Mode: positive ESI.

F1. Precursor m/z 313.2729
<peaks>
57.0339 [206] = C3H5O+
57.0703 [629] = C4H9+
69.0701 [128] = C5H9+
71.0858 [577] = C5H11+
81.0700 [239] = C6H9+
83.0857 [206] = C6H11+
85.1012 [305] = C6H13+
95.0854 [375] = C7H11+
109.1010 [204] = C8H13+
313.2728 [999] = C19H37O3+ precursor
</peaks>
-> The ion is C19H37O3+. Likely class: Glycerolipids. Confidence 1.00. Observed at 6.1 min.

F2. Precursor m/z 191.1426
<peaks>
81.0699 [135] = C6H9+
91.0543 [108] = C7H7+
93.0700 [164] = C7H9+
95.0854 [131] = C7H11+
105.0700 [106] = C8H9+
107.0856 [189] = C8H11+
131.0856 [348] = C10H11+
147.1169 [317] = C11H15+
173.1324 [986] = C13H17+
191.1431 [999] = C13H19O+ precursor
</peaks>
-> The ion is C13H19O+. Confidence 1.00. Observed at 6.3 min.

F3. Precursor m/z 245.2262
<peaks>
95.0857 [278] = C7H11+
105.0701 [102] = C8H9+
107.0851 [105] = C8H11+
109.1013 [121] = C8H13+
123.1168 [109] = C9H15+
135.1160 [235] = C10H15+
149.1325 [302] = C11H17+
161.1319 [239] = C12H17+
163.1480 [116] = C12H19+
245.2261 [999] = C18H29+ precursor
</peaks>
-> The ion is C18H29+. Confidence 1.00. Observed at 6.2 min.

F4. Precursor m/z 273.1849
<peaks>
67.0546 [531] = C5H7+
81.0701 [530] = C6H9+
91.0542 [616] = C7H7+
93.0699 [540] = C7H9+
95.0855 [570] = C7H11+
105.0699 [759] = C8H9+
119.0855 [821] = C9H11+
133.1011 [999] = C10H13+
145.1012 [440] = C11H13+
147.1167 [579] = C11H15+
</peaks>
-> The ion is C18H25O2+. Confidence 0.99. Observed at 5.6 min.

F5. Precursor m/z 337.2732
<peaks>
67.0544 [450] = C5H7+
69.0701 [407] = C5H9+
81.0700 [819] = C6H9+
83.0856 [416] = C6H11+
95.0856 [922] = C7H11+
97.1009 [161] = C7H13+
107.0853 [164] = C8H11+
109.1011 [405] = C8H13+
123.1165 [165] = C9H15+
337.2740 [999] = C21H37O3+ precursor
</peaks>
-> The ion is C21H37O3+. Confidence 1.00. Observed at 6.4 min.

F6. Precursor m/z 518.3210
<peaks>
86.0966 [169] = C5H12N+
104.1068 [999] = C5H14NO+
146.9812 [291] = C2H5NaO4P+
149.8109 [68]
267.2176 [73]
313.2726 [93] = C19H37O3+
455.0697 [85]
459.2484 [539] = C21H41NaO7P+
473.7221 [71]
476.3133 [90]
</peaks>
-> C24H50NO7P, seen as [M+Na]+: LPC 16:0. Class: lysophosphatidylcholine. Observed at 6.3 min.

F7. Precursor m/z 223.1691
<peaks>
67.0545 [373] = C5H7+
79.0544 [117] = C6H7+
81.0700 [999] = C6H9+
93.0698 [146] = C7H9+
95.0855 [969] = C7H11+
107.0855 [155] = C8H11+
109.1012 [336] = C8H13+
121.1011 [199] = C9H13+
187.1480 [144] = C14H19+
223.1679 [174] = C14H23O2+ precursor
</peaks>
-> The ion is C14H23O2+. Confidence 1.00. Observed at 6.3 min.

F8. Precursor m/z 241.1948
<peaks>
117.0695 [45] = C9H9+
129.0697 [142] = C10H9+
131.0855 [124] = C10H11+
143.0857 [165] = C11H11+
157.1013 [161] = C12H13+
171.1167 [447] = C13H15+
173.1321 [174] = C13H17+
185.1327 [270] = C14H17+
199.1481 [194] = C15H19+
241.1948 [999] = C18H25+ precursor
</peaks>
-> The ion is C18H25+. Confidence 0.99. Observed at 6.2 min.

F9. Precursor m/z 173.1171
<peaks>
59.0496 [112] = C3H7O+
67.0546 [816] = C5H7+
83.0857 [97] = C6H11+
90.9032 [182]
109.1012 [999] = C8H13+
122.0193 [156]
131.0855 [90]
131.9298 [162]
149.9404 [354]
150.0143 [255]
</peaks>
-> Ion C9H17O3+, likely [M+H]+ of C9H16O3; structure open. Confidence 0.92. Observed at 5.7 min.

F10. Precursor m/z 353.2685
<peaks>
67.0545 [669] = C5H7+
81.0700 [947] = C6H9+
93.0698 [576] = C7H9+
95.0855 [869] = C7H11+
107.0854 [516] = C8H11+
109.1011 [435] = C8H13+
121.1011 [491] = C9H13+
135.1167 [423] = C10H15+
243.2105 [437] = C18H27+
261.2209 [999] = C18H29O+
</peaks>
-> [M+H]+ of MG 18:3, C21H36O4. Confidence 0.93. Observed at 5.8 min.

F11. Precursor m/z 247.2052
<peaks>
69.0703 [176] = C5H9+
93.0698 [238] = C7H9+
95.0856 [174] = C7H11+
107.0854 [247] = C8H11+
119.0854 [211] = C9H11+
121.1007 [238] = C9H13+
133.1016 [190] = C10H13+
135.1169 [156] = C10H15+
229.1949 [168] = C17H25+
247.2054 [999] = C17H27O+ precursor
</peaks>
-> The ion is C17H27O+. Confidence 1.00. Observed at 5.9 min.

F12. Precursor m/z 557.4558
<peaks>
67.0545 [211] = C5H7+
69.0702 [160] = C5H9+
81.0698 [270] = C6H9+
93.0696 [139] = C7H9+
95.0855 [282] = C7H11+
105.0699 [183] = C8H9+
109.1011 [205] = C8H13+
119.0853 [241] = C9H11+
145.1016 [178] = C11H13+
557.4564 [999] = C36H61O4+ precursor
</peaks>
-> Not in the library, but it fragments like DG 36:6 offset by -56.0262 = -C3H4O. 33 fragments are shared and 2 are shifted. So [M+H]+ of C36H60O4. The formula is firmer than the structure. Observed at 6.4 min.

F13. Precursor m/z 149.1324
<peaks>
67.0546 [157] = C5H7+
69.0702 [79] = C5H9+
79.0544 [183] = C6H7+
81.0700 [441] = C6H9+
91.0542 [50] = C7H7+
93.0699 [476] = C7H9+
95.0855 [51] = C7H11+
107.0855 [430] = C8H11+
121.1011 [202] = C9H13+
149.1325 [999] = C11H17+ precursor
</peaks>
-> The ion is C11H17+. Confidence 1.00. Observed at 5.6 min.

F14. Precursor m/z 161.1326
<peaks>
67.0546 [70] = C5H7+
79.0544 [121] = C6H7+
81.0700 [117] = C6H9+
91.0543 [248] = C7H7+
93.0699 [86] = C7H9+
95.0855 [58] = C7H11+
105.0699 [251] = C8H9+
119.0855 [255] = C9H11+
133.1011 [256] = C10H13+
161.1325 [999] = C12H17+ precursor
</peaks>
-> The ion is C12H17+. Confidence 0.99. Observed at 6.5 min.

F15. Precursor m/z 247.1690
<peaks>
107.0854 [83] = C8H11+
109.1012 [81] = C8H13+
119.0853 [91] = C9H11+
131.0854 [104] = C10H11+
145.1012 [146] = C11H13+
159.1172 [188] = C12H15+
187.1480 [999] = C14H19+
188.1515 [66]
215.1428 [137] = C15H19O+
247.1687 [500] = C16H23O2+ precursor
</peaks>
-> The ion is C16H23O2+. Confidence 1.00. Observed at 5.7 min.

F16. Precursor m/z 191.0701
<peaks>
93.0700 [71] = C7H9+
103.0541 [580] = C8H7+
105.0699 [64] = C8H9+
118.0411 [309] = C8H6O+•
131.0491 [872] = C9H7O+
135.0812 [70] = C9H11O+
148.0517 [418] = C9H8O2+•
163.0754 [589] = C10H11O2+
176.0463 [405] = C10H8O3+•
191.0700 [999] = C11H11O3+ precursor
</peaks>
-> The ion is C11H11O3+. Confidence 1.00. Observed at 5.7 min.

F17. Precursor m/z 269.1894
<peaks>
155.0849 [217] = C12H11+
173.1323 [399] = C13H17+
195.1167 [518] = C15H15+
199.1482 [133] = C15H19+
209.1321 [190] = C16H17+
211.1478 [285] = C16H19+
213.1263 [209] = C15H17O+
251.1790 [506] = C19H23+
252.1820 [116]
269.1884 [999] = C19H25O+ precursor
</peaks>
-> The ion is C19H25O+. Confidence 1.00. Observed at 6.3 min.

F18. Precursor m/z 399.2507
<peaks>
55.0547 [376] = C4H7+
57.0704 [822] = C4H9+ from *CCCC
59.0495 [80] = C3H7O+
83.0856 [376] = C6H11+
98.9842 [200] = H4O4P+
101.0962 [452] = C6H13O+ from *CCOCCCC
124.9998 [81] = C2H6O4P+
143.0105 [195] = C2H8O5P+
199.0729 [999] = C6H16O5P+
299.1610 [303] = C12H28O6P+ from *OP(=O)(OCCOCCCC)OCCOCCCC
</peaks>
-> [M+H]+ of C18H39O7P: Tri(butoxyethyl)phosphate, CCCCOCCOP(=O)(OCCOCCCC)OCCOCCCC. Likely class: Organic phosphoric acids and derivatives. Confidence 0.97. Observed at 6.5 min.
Structure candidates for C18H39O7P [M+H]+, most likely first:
Tri(butoxyethyl)phosphate, CCCCOCCOP(=O)(OCCOCCCC)OCCOCCCC, p=97%
something else, p=3%

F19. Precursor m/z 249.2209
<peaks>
67.0543 [95] = C5H7+
81.0700 [208] = C6H9+
95.0855 [331] = C7H11+
109.1009 [124] = C8H13+
121.1008 [86] = C9H13+
123.0802 [84] = C8H11O+
185.0497 [97]
193.1591 [110] = C13H21O+
231.2108 [202] = C17H27+
249.2213 [999] = C17H29O+ precursor
</peaks>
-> The ion is C17H29O+. Confidence 1.00. Observed at 6.0 min.

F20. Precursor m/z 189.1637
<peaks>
81.0700 [185] = C6H9+
95.0855 [282] = C7H11+
105.0699 [129] = C8H9+
107.0855 [176] = C8H11+
109.1012 [108] = C8H13+
119.0855 [141] = C9H11+
133.1011 [286] = C10H13+
147.1167 [155] = C11H15+
161.1323 [146] = C12H17+
189.1637 [999] = C14H21+ precursor
</peaks>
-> The ion is C14H21+. Confidence 1.00. Observed at 6.4 min.

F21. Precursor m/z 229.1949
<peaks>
81.0699 [141] = C6H9+
91.0544 [78] = C7H7+
109.1011 [250] = C8H13+
131.0850 [72] = C10H11+
133.1010 [152] = C10H13+
145.1011 [146] = C11H13+
147.1166 [236] = C11H15+
159.1166 [150] = C12H15+
173.1322 [136] = C13H17+
229.1951 [999] = C17H25+ precursor
</peaks>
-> The ion is C17H25+. Confidence 1.00. Observed at 5.9 min.

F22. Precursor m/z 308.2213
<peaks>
71.0858 [142] = C5H11+
79.0544 [101] = C6H7+
97.1011 [136] = C7H13+
107.0854 [174] = C8H11+
125.0961 [194] = C8H13O+
138.1276 [109] = C9H16N+
164.1069 [731] = C10H14NO+
192.1381 [787] = C12H18NO+
290.2109 [999] = C18H28NO2+
308.2216 [128] = C18H30NO3+ precursor
</peaks>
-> Ion C18H30NO3+, likely [M+H]+ of C18H29NO3; structure open. Confidence 0.99. Observed at 6.1 min.
Structure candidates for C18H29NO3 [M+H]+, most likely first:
CCCCCc1ccc(C(=O)CCCCCCCC(=O)O)[nH]1 (in silico), p=19%
something else, p=81%

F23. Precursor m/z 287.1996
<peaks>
81.0698 [280] = C6H9+
93.0696 [332] = C7H9+
95.0853 [310] = C7H11+
107.0855 [403] = C8H11+
121.1010 [550] = C9H13+
135.0802 [313] = C9H11O+
135.1167 [841] = C10H15+
149.1320 [284] = C11H17+
241.1946 [547] = C18H25+
287.2003 [999] = C19H27O2+ precursor
</peaks>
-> The ion is C19H27O2+. Confidence 1.00. Observed at 6.3 min.

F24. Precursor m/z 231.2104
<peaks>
79.0543 [232] = C6H7+
91.0541 [128] = C7H7+
93.0696 [316] = C7H9+
105.0700 [128] = C8H9+
119.0854 [293] = C9H11+
121.1012 [131] = C9H13+
133.1008 [280] = C10H13+
185.1321 [132]
213.1272 [312]
231.2102 [999] = C17H27+ precursor
</peaks>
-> The ion is C17H27+. Confidence 1.00. Observed at 6.0 min.

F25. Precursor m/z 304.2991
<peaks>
58.0655 [167] = C3H8N+
58.8887 [35]
91.0541 [572] = C7H7+
99.9114 [41]
212.2377 [292] = C14H30N+
282.2504 [45]
287.7515 [49]
304.2994 [999] = C21H38N+ precursor
</peaks>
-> [M]+ of C21H38N: Benzododecinium, CCCCCCCCCCCC[N+](C)(C)Cc1ccccc1, or an isomer much like it. Likely class: Benzene and substituted derivatives. Confidence 0.96. Observed at 6.3 min.
Structure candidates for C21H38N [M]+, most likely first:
Benzododecinium, CCCCCCCCCCCC[N+](C)(C)Cc1ccccc1, p=96%
something else, p=4%

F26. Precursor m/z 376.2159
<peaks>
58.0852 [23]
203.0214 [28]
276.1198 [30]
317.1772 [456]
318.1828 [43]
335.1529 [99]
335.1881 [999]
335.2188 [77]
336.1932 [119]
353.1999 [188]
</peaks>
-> Not annotated. Observed at 6.3 min.

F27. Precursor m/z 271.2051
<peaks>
81.0703 [103] = C6H9+
84.9599 [58]
95.0856 [154] = C7H11+
147.1171 [97] = C11H15+
173.1332 [57] = C13H17+
192.9104 [56]
197.1326 [100] = C15H17+
243.2110 [62] = C18H27+
253.1958 [400] = C19H25+
271.2056 [999] = C19H27O+ precursor
</peaks>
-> The ion is C19H27O+. Likely class: Steroids and steroid derivatives. Confidence 1.00. Observed at 5.9 min.

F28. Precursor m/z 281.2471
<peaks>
57.0703 [481] = C4H9+
67.0545 [513] = C5H7+
69.0701 [555] = C5H9+
71.0858 [588] = C5H11+
81.0700 [999] = C6H9+
83.0856 [585] = C6H11+
95.0854 [988] = C7H11+
97.1013 [384] = C7H13+
109.1012 [609] = C8H13+
123.1166 [327] = C9H15+
</peaks>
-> The ion is C18H33O2+. Confidence 1.00. Observed at 6.0 min.

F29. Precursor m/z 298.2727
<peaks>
58.0292 [53] = C2H4NO+
67.0544 [38]
71.0857 [56] = C5H11+
72.0447 [999] = C3H6NO+
81.0698 [61] = C6H9+
83.0855 [50] = C6H11+
93.0696 [51] = C7H9+
95.0854 [64] = C7H11+
279.2221 [145]
282.8454 [38]
</peaks>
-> The ion is C18H36NO2+. Confidence 1.00. Observed at 5.9 min.

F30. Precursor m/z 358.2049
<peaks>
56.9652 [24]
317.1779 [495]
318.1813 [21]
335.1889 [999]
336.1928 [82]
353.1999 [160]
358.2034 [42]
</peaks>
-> Unknown. Observed at 6.3 min.

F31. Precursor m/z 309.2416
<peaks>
67.0544 [145] = C5H7+
71.0858 [114] = C5H11+
81.0699 [386] = C6H9+
93.0699 [293] = C7H9+
95.0489 [115] = C6H7O+
109.1014 [107] = C8H13+
135.1174 [105] = C10H15+
165.1273 [331] = C11H17O+
277.2163 [999] = C18H29O2+
309.2416 [274] = C19H33O3+ precursor
</peaks>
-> The ion is C19H33O3+. Confidence 1.00. Observed at 6.4 min.

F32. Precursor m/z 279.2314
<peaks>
67.0545 [711] = C5H7+
81.0700 [972] = C6H9+
93.0698 [130] = C7H9+
95.0854 [999] = C7H11+
107.0854 [133] = C8H11+
109.1011 [379] = C8H13+
121.1012 [130] = C9H13+
123.1166 [201] = C9H15+
135.1166 [145] = C10H15+
279.2313 [321] = C18H31O2+ precursor
</peaks>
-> The ion is C18H31O2+. Likely class: Fatty Acyls. Confidence 1.00. Observed at 6.2 min.

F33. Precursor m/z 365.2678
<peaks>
57.0703 [124] = C4H9+
85.0647 [92] = C5H9O+
123.0805 [26] = C8H11O+
135.0802 [62] = C9H11O+
165.0910 [18] = C10H13O2+
195.1377 [17] = C12H19O2+
263.2003 [97] = C17H27O2+
347.2583 [225] = C22H35O3+
348.2599 [24]
365.2685 [999] = C22H37O4+ precursor
</peaks>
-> The ion is C22H37O4+. Confidence 0.99. Observed at 6.5 min.

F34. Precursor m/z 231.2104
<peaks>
81.0700 [254] = C6H9+
91.0541 [213] = C7H7+
93.0699 [349] = C7H9+
105.0697 [260] = C8H9+
119.0854 [263] = C9H11+
121.1009 [201] = C9H13+
133.1012 [400] = C10H13+
147.1174 [278] = C11H15+
161.1322 [273] = C12H17+
231.2108 [999] = C17H27+ precursor
</peaks>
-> The ion is C17H27+. Confidence 1.00. Observed at 6.6 min.

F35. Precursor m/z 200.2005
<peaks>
57.0703 [81] = C4H9+
74.0966 [634] = C4H12N+
83.9974 [48]
86.0846 [52]
88.0755 [228] = C4H10NO+
100.0757 [116] = C5H10NO+
117.9593 [315]
200.2005 [999] = C12H26NO+ precursor
</peaks>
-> Ion C12H26NO+, likely [M+H]+ of C12H25NO; structure open. Likely class: Fatty Acyls. Confidence 0.95. Observed at 6.0 min.
Structure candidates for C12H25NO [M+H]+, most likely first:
N,N-diethyloctanamide, CCCCCCCC(=O)N(CC)CC, p=9%
Dodecanamide, CCCCCCCCCCCC(N)=O, p=7%
something else, p=84%

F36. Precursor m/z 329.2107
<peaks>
81.0700 [89] = C6H9+
95.0853 [78] = C7H11+
133.1012 [66] = C10H13+
195.1175 [84] = C15H15+
241.1947 [148] = C18H25+
251.1791 [164] = C19H23+
264.8729 [79]
269.1903 [999] = C19H25O+
283.7875 [77]
329.2104 [416] = C21H29O3+ precursor
</peaks>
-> The ion is C21H29O3+. Confidence 0.99. Observed at 6.3 min.
Structure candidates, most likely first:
3beta-Acetoxy-19-hydroxyandrost-5-en-17-one, CC(=O)OC1CCC2(CO)C(=CCC3C4CCC(=O)C4(C)CCC32)C1 as [M+H-H2O]+, p=23%
CC(=O)OC1CCC2(C)C(=CCC3=C2CCC2(C)C(=O)CCC32)C1 as [M+H]+, p=3%
something else, p=74%

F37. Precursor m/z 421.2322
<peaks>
141.0883 [26] = C6H14NaO2+
146.9817 [398] = C2H5NaO4P+
203.0442 [62] = C6H13NaO4P+
221.0551 [117] = C6H15NaO5P+
321.1430 [317] = C12H27NaO6P+
322.1488 [12]
421.2324 [999] = C18H39NaO7P+ precursor
</peaks>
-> Ion C18H39NaO7P+, likely [M+Na]+ of C18H39O7P; structure open. Likely class: Organic phosphoric acids and derivatives. Confidence 1.00. Observed at 6.6 min.
Structure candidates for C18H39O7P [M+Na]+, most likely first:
Tri(butoxyethyl)phosphate, CCCCOCCOP(=O)(OCCOCCCC)OCCOCCCC, p=17%
something else, p=83%

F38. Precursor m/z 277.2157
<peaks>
67.0545 [275] = C5H7+
79.0543 [570] = C6H7+
81.0699 [406] = C6H9+
93.0698 [999] = C7H9+
95.0854 [338] = C7H11+
107.0854 [696] = C8H11+
121.1011 [768] = C9H13+
135.1167 [817] = C10H15+
149.1324 [417] = C11H17+
277.2156 [956] = C18H29O2+ precursor
</peaks>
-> [M+H-H2O]+ of FA 18:3;O, C18H30O3; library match, given at the level the spectrum supports. (fatty acid). Observed at 6.0 min.

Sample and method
Source given for the study: C57BL/6N
MS platform: Q Exactive
Method: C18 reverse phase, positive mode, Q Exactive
Material: rodent bedding
Latitude and longitude as deposited: 42.06 N, 87.67 W
Extract: methanol-water (1:1)
Time: post stress
Study: ONR Primary - Stool
